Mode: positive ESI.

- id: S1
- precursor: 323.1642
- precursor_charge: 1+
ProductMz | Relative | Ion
91.0543 | 990 | C7H7+
114.0498 | 148 | 
117.0704 | 161 | C9H9+
119.0857 | 728 | C9H11+
145.0652 | 268 | C10H9O+
175.0752 | 3159 | C11H11O2+
194.1094 | 153 | 
237.1281 | 1127 | C17H17O+ loss of C4H6O2
248.8301 | 161 | 
323.1647 | 10000 | C21H23O3+ precursor
END
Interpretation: The ion is C21H23O3+. It comes off at 17.7 min.

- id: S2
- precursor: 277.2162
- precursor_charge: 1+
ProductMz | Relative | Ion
55.0547 | 960 | C4H7+
57.0703 | 229 | C4H9+
67.0545 | 1591 | C5H7+
69.0702 | 264 | C5H9+
79.0544 | 3750 | C6H7+
81.0701 | 1575 | C6H9+
91.0546 | 1487 | C7H7+
93.0701 | 4465 | C7H9+
95.0492 | 261 | C6H7O+
95.0858 | 1024 | C7H11+
105.0451 | 245 | 
105.0699 | 792 | C8H9+
107.0856 | 1832 | C8H11+
109.1012 | 621 | C8H13+
119.0856 | 331 | C9H11+
121.1014 | 2329 | C9H13+
133.1012 | 259 | C10H13+
135.1171 | 2537 | C10H15+
147.1168 | 177 | C11H15+
149.1328 | 1156 | C11H17+
161.1326 | 212 | C12H17+
163.1485 | 180 | C12H19+
165.0555 | 162 | 
221.1550 | 173 | 
235.1699 | 177 | C15H23O2+ loss of C3H6
241.1936 | 168 | 
259.2070 | 326 | C18H27O+ loss of H2O
277.2166 | 10000 | C18H29O2+ precursor
END
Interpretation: Lipid FA 18:3;O (C18H30O3, [M+H-H2O]+), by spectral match. It comes off at 17.8 min.

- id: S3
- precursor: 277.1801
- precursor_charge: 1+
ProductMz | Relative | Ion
55.0547 | 2799 | C4H7+
57.0702 | 951 | C4H9+
67.0546 | 2850 | C5H7+
69.0701 | 1411 | C5H9+
79.0544 | 7940 | C6H7+
81.0701 | 3150 | C6H9+
83.0858 | 1197 | C6H11+
91.0544 | 3473 | C7H7+
93.0701 | 10000 | C7H9+
95.0493 | 592 | C6H7O+
95.0856 | 2508 | C7H11+
105.0449 | 489 | 
105.0699 | 1406 | C8H9+
107.0857 | 5179 | C8H11+
109.1014 | 1393 | C8H13+
119.0857 | 1248 | C9H11+
121.1014 | 4851 | C9H13+
123.1166 | 506 | C9H15+
133.1015 | 1115 | C10H13+
135.1169 | 6802 | C10H15+
147.1162 | 495 | C11H15+
149.1325 | 2878 | C11H17+
163.1481 | 581 | C12H19+
165.0543 | 520 | C9H9O3+
221.1176 | 998 | C13H17O3+ loss of C4H8
221.1535 | 515 | C14H21O2+ loss of C3H4O
235.1697 | 567 | C15H23O2+ loss of C2H2O
259.2066 | 1154 | 
END
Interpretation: The ion is C17H25O3+. It comes off at 17.8 min.

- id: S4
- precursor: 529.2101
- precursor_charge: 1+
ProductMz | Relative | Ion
79.0544 | 119 | 
105.0338 | 1116 | C7H5O+ benzoyl
117.0702 | 1199 | C9H9+
122.0602 | 123 | C7H8NO+
145.0215 | 99 | 
238.1235 | 151 | C16H16NO+
260.1049 | 506 | C16H15NNaO+
292.0948 | 3110 | C16H15NNaO3+
353.2732 | 104 | 
454.0150 | 100 | 
524.2719 | 98 | 
529.2106 | 10000 | C32H30N2NaO4+ precursor
END
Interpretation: Level 2: Asperphenamate | C32H30N2O4 | [M+Na]+ | c1ccc(C(=O)NC(Cc2ccccc2)C(=O)OCC(Cc2ccccc2)NC(=O)c2ccccc2)cc1. It comes off at 17.8 min.

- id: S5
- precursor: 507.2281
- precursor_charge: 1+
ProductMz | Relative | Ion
60.9410 | 198 | 
79.0543 | 325 | C6H7+
91.0544 | 392 | C7H7+ benzyl/tropylium
95.0493 | 508 | C6H7O+
105.0337 | 10000 | C7H5O+ benzoyl
115.0543 | 541 | C9H7+
117.0699 | 3896 | C9H9+
120.0809 | 355 | 
122.0604 | 451 | C7H8NO+
134.0976 | 322 | C9H12N+
152.9584 | 231 | 
224.1071 | 1183 | C15H14NO+
238.1228 | 8999 | C16H16NO+
252.1026 | 1049 | C16H14NO2+
256.1332 | 4470 | C16H18NO2+
335.3605 | 246 | 
426.5047 | 243 | 
END
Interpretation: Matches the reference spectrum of Asperphenamate. Formula C32H30N2O4, ion [M+H]+, structure O=C(NC(COC(=O)C(Cc1ccccc1)NC(=O)c1ccccc1)Cc1ccccc1)c1ccccc1. It comes off at 17.8 min.

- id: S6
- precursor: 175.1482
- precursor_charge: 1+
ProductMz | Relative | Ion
51.9431 | 168 | 
91.0545 | 1090 | C7H7+ loss of C6H12
96.1340 | 196 | 
105.0699 | 839 | C8H9+ loss of C5H10
107.0851 | 227 | 
117.0700 | 1096 | C9H9+ loss of C4H10
119.0858 | 8340 | C9H11+ loss of C4H8
131.0854 | 1089 | C10H11+ loss of C3H8
133.1012 | 1031 | C10H13+ loss of C3H6
145.1017 | 472 | C11H13+ loss of C2H6
147.1171 | 4214 | C11H15+ loss of C2H4
173.1336 | 289 | 
175.1483 | 10000 | C13H19+ precursor
END
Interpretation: The ion is C13H19+. It comes off at 17.9 min.

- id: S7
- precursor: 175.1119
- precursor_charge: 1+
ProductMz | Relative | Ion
55.0546 | 126 | 
59.8968 | 119 | 
60.9907 | 113 | 
83.0785 | 112 | 
88.0217 | 169 | 
88.9293 | 123 | 
91.0544 | 1804 | C7H7+ loss of C5H8O
105.0700 | 1848 | C8H9+ loss of C4H6O
107.0855 | 233 | 
115.0545 | 136 | 
117.0700 | 951 | C9H9+ loss of C3H6O
118.0785 | 164 | 
119.0857 | 10000 | C9H11+ loss of C3H4O
131.0857 | 1097 | C10H11+ loss of C2H4O
133.1013 | 4788 | C10H13+ loss of C2H2O
138.9465 | 115 | 
145.1012 | 290 | 
147.0805 | 145 | 
147.1170 | 7817 | C11H15+ loss of CO
173.1321 | 175 | 
175.1118 | 1509 | C12H15O+ precursor
END
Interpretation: The ion is C12H15O+. It comes off at 17.9 min.

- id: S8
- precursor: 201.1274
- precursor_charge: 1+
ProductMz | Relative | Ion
91.0545 | 1252 | C7H7+
105.0700 | 1212 | C8H9+ loss of C6H8O
115.0546 | 542 | C9H7+ loss of C5H10O
117.0701 | 1302 | C9H9+ loss of C5H8O
128.0623 | 1050 | C10H8+•
128.1434 | 898 | 
129.0701 | 2107 | C10H9+ loss of C4H8O
131.0857 | 4041 | C10H11+ loss of C4H6O
132.0939 | 248 | 
141.0701 | 922 | C11H9+ loss of C3H8O
142.0781 | 1178 | C11H10+•
143.0855 | 2458 | C11H11+ loss of C3H6O
144.0935 | 305 | 
145.1015 | 2803 | C11H13+ loss of C3H4O
153.0700 | 1963 | C12H9+ loss of C2H8O
154.0777 | 302 | 
155.0857 | 3723 | C12H11+ loss of C2H6O
156.0931 | 537 | C12H12+•
157.1013 | 867 | C12H13+ loss of C2H4O
159.0805 | 645 | C11H11O+ loss of C3H6
167.0859 | 760 | C13H11+ loss of CH6O
168.0936 | 3418 | C13H12+•
170.1090 | 640 | C13H14+•
171.1167 | 1705 | C13H15+ loss of CH2O
172.0884 | 562 | C12H12O+•
173.1326 | 2050 | C13H17+ loss of CO
183.1171 | 2812 | C14H15+ loss of H2O
201.1275 | 10000 | C14H17O+ precursor
END
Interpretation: The ion is C14H17O+. It comes off at 17.9 min.

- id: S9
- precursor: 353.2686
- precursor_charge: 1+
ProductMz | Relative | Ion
55.0547 | 440 | C4H7+
61.9378 | 327 | 
67.0546 | 4309 | C5H7+
79.0544 | 2803 | C6H7+
81.0702 | 3899 | C6H9+
91.0543 | 1356 | C7H7+
93.0702 | 2676 | C7H9+
95.0856 | 2524 | C7H11+
105.0699 | 554 | C8H9+
107.0858 | 1267 | C8H11+
109.1012 | 1636 | C8H13+
121.1013 | 526 | C9H13+
123.1172 | 532 | C9H15+
131.0859 | 745 | C10H11+
133.1012 | 513 | C10H13+
135.1169 | 759 | C10H15+
145.1016 | 353 | 
147.1167 | 467 | C11H15+
149.1316 | 406 | 
154.8860 | 360 | 
163.1482 | 414 | C12H19+
173.1321 | 584 | C13H17+
243.2111 | 3420 | C18H27+
261.2218 | 10000 | C18H29O+ loss of C3H8O3
335.2579 | 1385 | C21H35O3+ loss of H2O
353.2690 | 8003 | C21H37O4+ precursor
END
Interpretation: The ion is C21H37O4+. It comes off at 18.0 min.

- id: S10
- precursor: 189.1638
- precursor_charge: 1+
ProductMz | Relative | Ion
67.0542 | 54 | 
69.0699 | 85 | 
91.0544 | 264 | C7H7+ loss of C7H14
93.0699 | 120 | 
101.1293 | 68 | 
105.0700 | 905 | C8H9+ loss of C6H12
107.0858 | 143 | C8H11+ loss of C6H10
117.0701 | 103 | 
119.0858 | 1110 | C9H11+ loss of C5H10
121.1014 | 148 | C9H13+ loss of C5H8
129.0699 | 131 | 
131.0858 | 579 | C10H11+ loss of C4H10
132.0935 | 84 | 
133.1014 | 3159 | C10H13+ loss of C4H8
135.1162 | 76 | 
143.0854 | 119 | 
145.1013 | 970 | C11H13+ loss of C3H8
146.1093 | 289 | 
147.1171 | 804 | C11H15+ loss of C3H6
159.1170 | 1056 | C12H15+ loss of C2H6
160.1249 | 352 | C12H16+•
161.1327 | 2363 | C12H17+ loss of C2H4
172.1250 | 290 | 
173.1328 | 158 | C13H17+ loss of CH4
187.1486 | 824 | 
189.1640 | 10000 | C14H21+ precursor
END
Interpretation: The ion is C14H21+. It comes off at 18.0 min.
Ranked candidates for C14H22O [M+H-H2O]+: 2,6-Di-tert-butylphenol, CC(C)(C)c1cccc(C(C)(C)C)c1O (36%) | not listed (64%)

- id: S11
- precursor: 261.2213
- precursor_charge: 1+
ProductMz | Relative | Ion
50.9593 | 291 | 
55.9866 | 232 | 
56.9820 | 228 | 
67.0545 | 578 | C5H7+
77.9676 | 278 | 
79.0544 | 1619 | C6H7+
81.0700 | 1681 | C6H9+
91.0545 | 554 | C7H7+
93.0700 | 2131 | C7H9+
95.0857 | 1390 | C7H11+
105.0700 | 363 | C8H9+
107.0856 | 1283 | C8H11+
121.1012 | 613 | C9H13+
135.1169 | 538 | C10H15+
139.0516 | 268 | 
147.1169 | 378 | C11H15+
149.1328 | 1082 | C11H17+
163.1483 | 1249 | C12H19+ loss of C6H10O
201.1669 | 252 | 
243.2110 | 3638 | C18H27+ loss of H2O
261.2216 | 10000 | C18H29O+ precursor
END
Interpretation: The ion is C18H29O+. It comes off at 18.0 min.

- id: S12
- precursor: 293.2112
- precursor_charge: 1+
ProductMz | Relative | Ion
57.0340 | 736 | C3H5O+
79.0544 | 883 | C6H7+
91.0548 | 1104 | C7H7+
105.0700 | 783 | C8H9+
116.0668 | 701 | 
186.8622 | 709 | 
219.1749 | 10000 | C15H23O+ loss of C3H6O2
261.9590 | 668 | 
275.2010 | 4060 | C18H27O2+ loss of H2O
END
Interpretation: The ion is C18H29O3+. It comes off at 18.0 min.

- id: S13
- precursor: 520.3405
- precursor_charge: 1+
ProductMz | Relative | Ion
53.9490 | 161 | 
60.0812 | 966 | C3H10N+
70.8764 | 200 | 
71.0730 | 203 | 
86.0966 | 3171 | C5H12N+
89.9167 | 186 | 
98.9841 | 293 | H4O4P+
103.1152 | 170 | 
104.1072 | 3198 | C5H14NO+
125.0001 | 1670 | C2H6O4P+
136.1379 | 187 | 
166.1953 | 182 | 
184.0734 | 3093 | C5H15NO4P+
204.1282 | 184 | 
227.8578 | 214 | 
315.0066 | 181 | 
329.7735 | 195 | 
433.2940 | 198 | 
436.0422 | 174 | 
462.7721 | 172 | 
502.3230 | 585 | 
520.3403 | 10000 | C26H51NO7P+ precursor
END
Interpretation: lysophosphatidylcholine; LPC 18:2; C26H50NO7P; [M+H]+. It comes off at 18.0 min.

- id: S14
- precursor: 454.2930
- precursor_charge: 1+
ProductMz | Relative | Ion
57.0336 | 228 | 
57.0703 | 2263 | C4H9+
62.0604 | 2113 | C2H8NO+
63.9456 | 192 | 
69.0165 | 198 | 
71.0858 | 473 | C5H11+
81.0701 | 260 | 
85.1013 | 289 | 
95.0857 | 283 | 
98.9846 | 322 | 
174.1328 | 209 | 
196.8390 | 190 | 
216.0634 | 228 | 
282.2790 | 969 | C18H36NO+
313.2738 | 10000 | C19H37O3+
393.2387 | 842 | 
436.2817 | 3318 | C21H43NO6P+ loss of H2O
454.2925 | 7290 | C21H45NO7P+ precursor
END
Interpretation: LPE 16:0, C21H44NO7P, [M+H]+; lysophosphatidylethanolamine by its class-specific fragments. It comes off at 18.1 min.

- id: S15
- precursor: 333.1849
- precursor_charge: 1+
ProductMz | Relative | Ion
91.0542 | 120 | C7H7+
105.0698 | 592 | C8H9+
117.0696 | 327 | C9H9+
119.0855 | 371 | C9H11+
128.0620 | 210 | C10H8+•
130.0777 | 194 | C10H10+•
143.0859 | 123 | C11H11+
145.1015 | 1820 | C11H13+
189.0905 | 613 | C12H13O2+
229.1003 | 120 | 
231.1167 | 138 | C18H15+
232.1239 | 161 | 
242.1074 | 120 | 
245.1328 | 407 | C19H17+ loss of C4H8O2
246.1403 | 212 | C19H18+•
247.1470 | 115 | 
256.1229 | 147 | 
257.1318 | 228 | 
259.1477 | 154 | C20H19+ loss of C3H6O2
260.1195 | 387 | C19H16O+•
271.1478 | 213 | C21H19+ loss of C2H6O2
273.1273 | 429 | C20H17O+ loss of C3H8O
275.1424 | 500 | 
285.1657 | 170 | 
289.1590 | 1630 | C21H21O+ loss of C2H4O
305.1899 | 368 | C22H25O+ loss of CO
315.1733 | 1049 | 
333.1848 | 10000 | C23H25O2+ precursor
END
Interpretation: The ion is C23H25O2+. It comes off at 18.1 min.

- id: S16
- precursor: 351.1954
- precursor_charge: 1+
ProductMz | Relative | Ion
76.0152 | 279 | 
105.0701 | 1023 | C8H9+
117.0703 | 348 | 
119.0860 | 457 | C9H11+
128.0620 | 324 | 
145.1014 | 1516 | C11H13+
189.0908 | 435 | C12H13O2+
191.0155 | 247 | 
229.1027 | 274 | 
232.1250 | 1247 | C18H16+•
243.1164 | 526 | 
245.1329 | 1048 | C19H17+
246.1399 | 354 | 
257.1317 | 293 | 
275.1441 | 526 | C20H19O+ loss of C3H8O2
289.1579 | 2722 | 
305.2279 | 266 | 
314.6941 | 283 | 
315.1745 | 519 | C23H23O+ loss of 2 H2O
321.1867 | 358 | 
333.1854 | 10000 | C23H25O2+ loss of H2O
351.1947 | 2472 | C23H27O3+ precursor
END
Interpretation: The ion is C23H27O3+. It comes off at 18.1 min.

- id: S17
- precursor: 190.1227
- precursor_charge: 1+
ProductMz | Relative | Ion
103.0544 | 155 | 
106.0657 | 137 | 
117.0700 | 352 | 
118.0653 | 212 | 
119.0732 | 1652 | C8H9N+•
120.0810 | 2124 | C8H10N+ loss of C4H6O
132.0808 | 231 | 
143.0732 | 1666 | C10H9N+•
144.0811 | 920 | C10H10N+ loss of C2H6O
148.1123 | 10000 | C10H14N+ loss of C2H2O
157.0889 | 247 | 
172.1123 | 3162 | C12H14N+ loss of H2O
190.1229 | 6196 | C12H16NO+ precursor
END
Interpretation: Ion C12H16NO+, likely [M+H]+ of C12H15NO; structure open. It comes off at 18.2 min.

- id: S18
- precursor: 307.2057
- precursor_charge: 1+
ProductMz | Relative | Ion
87.9376 | 153 | 
91.0545 | 1481 | C7H7+
93.0699 | 196 | C7H9+
105.0701 | 1788 | C8H9+
115.0534 | 155 | C9H7+
119.0857 | 1097 | C9H11+
128.0618 | 252 | C10H8+•
129.0694 | 840 | C10H9+
131.0856 | 374 | C10H11+
142.0771 | 237 | C11H10+•
143.0854 | 313 | C11H11+
144.0936 | 618 | C11H12+•
157.1016 | 293 | C12H13+
159.0795 | 315 | 
159.1173 | 1296 | C12H15+
161.0960 | 580 | C11H13O+
192.0931 | 319 | C15H12+•
205.1011 | 298 | C16H13+
206.1092 | 263 | C16H14+•
219.1167 | 1450 | C17H15+ loss of C5H12O
220.1253 | 259 | C17H16+•
233.1325 | 322 | C18H17+ loss of C4H10O
234.1400 | 331 | C18H18+•
249.1631 | 834 | 
261.1622 | 274 | 
263.1790 | 911 | C20H23+ loss of C2H4O
275.1778 | 169 | 
307.2049 | 10000 | C22H27O+ precursor
END
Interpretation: The ion is C22H27O+. It comes off at 18.2 min.

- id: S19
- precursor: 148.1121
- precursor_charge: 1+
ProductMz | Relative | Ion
88.9689 | 604 | 
119.0733 | 4661 | C8H9N+•
119.1496 | 646 | 
120.0808 | 3284 | C8H10N+ loss of C2H4
140.1083 | 684 | 
148.1123 | 10000 | C10H14N+ precursor
END
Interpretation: Ion C10H14N+, likely [M+H]+ of C10H13N; structure open. It comes off at 18.2 min.
Ranked candidates for C10H13N [M+H]+: 1-(4-ethylphenyl)aziridine, CCc1ccc(N2CC2)cc1 (6%) | 1-(3-ethylphenyl)aziridine, CCc1cccc(N2CC2)c1 (6%) | 1-ethyl-2-prop-2-enylidenepyridine, C=CC=C1C=CC=CN1CC (5%) | not listed (83%)

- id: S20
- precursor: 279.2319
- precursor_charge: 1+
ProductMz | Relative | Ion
59.9794 | 389 | 
67.0546 | 10000 | C5H7+
69.0702 | 721 | C5H9+
79.0545 | 745 | C6H7+
81.0701 | 9521 | C6H9+
91.0543 | 522 | C7H7+
93.0700 | 1017 | C7H9+
95.0857 | 8223 | C7H11+
109.1013 | 2849 | C8H13+
123.1170 | 2358 | C9H15+
137.1328 | 912 | C10H17+
151.1484 | 474 | C11H19+
181.1224 | 506 | C11H17O2+ loss of C7H14
209.1542 | 999 | C13H21O2+ loss of C5H10
261.2203 | 740 | 
279.2321 | 9116 | C18H31O2+ precursor
END
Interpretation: The ion is C18H31O2+. It comes off at 18.2 min.

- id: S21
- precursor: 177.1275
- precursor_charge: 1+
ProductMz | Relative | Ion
51.9326 | 173 | 
91.0546 | 417 | C7H7+ loss of C5H10O
93.0698 | 219 | 
103.9495 | 202 | 
105.0699 | 1447 | C8H9+ loss of C4H8O
107.0855 | 318 | 
119.0858 | 956 | C9H11+ loss of C3H6O
133.1015 | 3516 | C10H13+ loss of C2H4O
134.1089 | 1614 | C10H14+•
149.1328 | 10000 | C11H17+ loss of CO
177.1273 | 2915 | C12H17O+ precursor
END
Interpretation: The ion is C12H17O+. Likely class: Benzene and substituted derivatives. It comes off at 18.2 min.

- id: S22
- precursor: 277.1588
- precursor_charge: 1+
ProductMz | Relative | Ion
74.0770 | 130 | 
91.0539 | 185 | 
189.1336 | 166 | 
199.1654 | 190 | 
203.0856 | 1375 | C16H11+ loss of C4H10O
204.0935 | 779 | 
205.1012 | 688 | C16H13+ loss of C4H8O
217.1012 | 1008 | C17H13+ loss of C3H8O
218.1091 | 4109 | C17H14+•
219.1175 | 1592 | C17H15+ loss of C3H6O
229.1018 | 590 | C18H13+ loss of C2H8O
231.1177 | 186 | 
232.1248 | 687 | 
233.1327 | 8545 | C18H17+ loss of C2H4O
259.1479 | 2627 | C20H19+ loss of H2O
277.1588 | 10000 | C20H21O+ precursor
END
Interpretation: The ion is C20H21O+. It comes off at 18.2 min.

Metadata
Sample origin: Camellia sinensis
Acquired on: Thermo Q-Exactive Focus
Factory: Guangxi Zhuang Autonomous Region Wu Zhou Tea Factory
Treatment: Liubao tea
Time: 3 years storage
Material: dark tea leaves
Data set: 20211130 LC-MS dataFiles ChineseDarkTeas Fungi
